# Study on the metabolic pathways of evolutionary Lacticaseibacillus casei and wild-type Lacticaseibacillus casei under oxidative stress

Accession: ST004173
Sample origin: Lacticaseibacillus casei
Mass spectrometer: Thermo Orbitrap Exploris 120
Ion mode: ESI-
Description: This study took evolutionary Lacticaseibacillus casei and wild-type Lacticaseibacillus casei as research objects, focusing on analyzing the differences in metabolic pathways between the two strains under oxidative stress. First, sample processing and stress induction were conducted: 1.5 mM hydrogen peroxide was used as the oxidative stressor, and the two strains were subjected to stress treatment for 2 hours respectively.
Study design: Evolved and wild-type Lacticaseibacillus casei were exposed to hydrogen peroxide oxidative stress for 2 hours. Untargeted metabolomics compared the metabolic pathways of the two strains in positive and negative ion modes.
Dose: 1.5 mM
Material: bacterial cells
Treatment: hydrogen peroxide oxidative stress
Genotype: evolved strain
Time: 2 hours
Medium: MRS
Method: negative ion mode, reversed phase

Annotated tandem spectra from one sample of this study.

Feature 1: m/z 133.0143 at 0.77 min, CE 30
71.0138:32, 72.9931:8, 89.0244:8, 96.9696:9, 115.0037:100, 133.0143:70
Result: Malic acid, C4H6O5, [M-H]-, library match (level 2). SMILES O=C(O)CC(O)C(=O)O.
Peak assignments: 133.0143: C4H5O5- (precursor); 115.0037: C4H3O4- (H2O lost); 89.0244: C3H5O3- (CO2 lost); 72.9931: C2HO3- (C2H4O2 lost); 71.0138: C3H3O2- (CH2O3 lost)

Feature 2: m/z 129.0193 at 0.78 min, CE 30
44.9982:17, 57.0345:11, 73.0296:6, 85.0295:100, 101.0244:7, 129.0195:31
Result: The ion is C5H5O4-. Confidence 1.00.
Peak assignments: 129.0195: C5H5O4- (precursor); 101.0244: C4H5O3- (CO lost); 85.0295: C4H5O2- (CO2 lost); 73.0296: C3H5O2- (C2O2 lost); 57.0345: C3H5O- (C2O3 lost); 44.9982: CHO2- (C4H4O2 lost)

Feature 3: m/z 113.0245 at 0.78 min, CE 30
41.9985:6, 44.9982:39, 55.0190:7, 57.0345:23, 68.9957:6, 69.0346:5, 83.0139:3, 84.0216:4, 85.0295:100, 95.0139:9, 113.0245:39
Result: The ion is C5H5O3-. Confidence 1.00.
Peak assignments: 113.0245: C5H5O3- (precursor); 95.0139: C5H3O2- (H2O lost); 85.0295: C4H5O2- (CO lost); 69.0346: C4H5O- (CO2 lost); 57.0345: C3H5O- (C2O2 lost); 55.0190: C3H3O- (C2H2O2 lost); 44.9982: CHO2- (C4H4O lost)

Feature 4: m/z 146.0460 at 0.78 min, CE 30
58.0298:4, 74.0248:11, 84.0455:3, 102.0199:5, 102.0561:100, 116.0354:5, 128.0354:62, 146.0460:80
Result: Best structure, with high confidence: glutamic acid, NC(CCC(=O)O)C(=O)O (C5H9NO4, [M-H]-). Confidence 0.94.
Possible structures for C5H9NO4 [M-H]- (probability): glutamic acid, NC(CCC(=O)O)C(=O)O (94%); not listed (6%)
Peak assignments: 146.0460: C5H8NO4- (precursor); 128.0354: C5H6NO3- (H2O lost); 116.0354: C4H6NO3- (CH2O lost); 102.0561: C4H8NO2- (CO2 lost); 102.0199: C3H4NO3- (C2H4O lost); 74.0248: C2H4NO2- glycinate

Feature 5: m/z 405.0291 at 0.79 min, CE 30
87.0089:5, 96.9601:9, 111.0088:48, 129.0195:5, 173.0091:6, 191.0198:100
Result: Ion C18H13O9S-; neutral C18H14O9S, RDBE 12; structure open.
Peak assignments: 191.0198: C6H7O7-; 173.0091: C6H5O6-; 129.0195: C5H5O4-; 111.0088: C5H3O3-; 96.9601: HO4S-; 87.0089: C3H3O3-

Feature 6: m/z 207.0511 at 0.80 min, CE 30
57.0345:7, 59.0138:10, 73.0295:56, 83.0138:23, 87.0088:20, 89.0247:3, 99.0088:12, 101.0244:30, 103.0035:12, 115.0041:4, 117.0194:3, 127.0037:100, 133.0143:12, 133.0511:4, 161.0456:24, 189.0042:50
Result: The ion is C7H11O7-. Confidence 1.00.
Peak assignments: 161.0456: C6H9O5- (CH2O2 lost); 133.0143: C4H5O5- (C3H6O2 lost); 127.0037: C5H3O4- (C2H8O3 lost); 115.0041: C4H3O4- (C3H8O3 lost); 103.0035: C3H3O4-; 101.0244: C4H5O3-; 99.0088: C4H3O3-; 87.0088: C3H3O3-; 83.0138: C4H3O2-; 73.0295: C3H5O2-; 59.0138: C2H3O2-; 57.0345: C3H5O-

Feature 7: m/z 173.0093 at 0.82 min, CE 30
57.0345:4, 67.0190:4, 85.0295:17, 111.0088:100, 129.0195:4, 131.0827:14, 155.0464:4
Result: The ion is C6H5O6-. Confidence 1.00.
Peak assignments: 111.0088: C5H3O3- (CH2O3 lost); 85.0295: C4H5O2- (C2O4 lost); 67.0190: C4H3O-; 57.0345: C3H5O-

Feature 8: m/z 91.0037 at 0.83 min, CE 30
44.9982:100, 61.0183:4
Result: The ion is C2H3O4-. Another ion of the same compound would help confirm this. Confidence 0.98.
Peak assignments: 44.9982: CHO2- (CH2O2 lost)
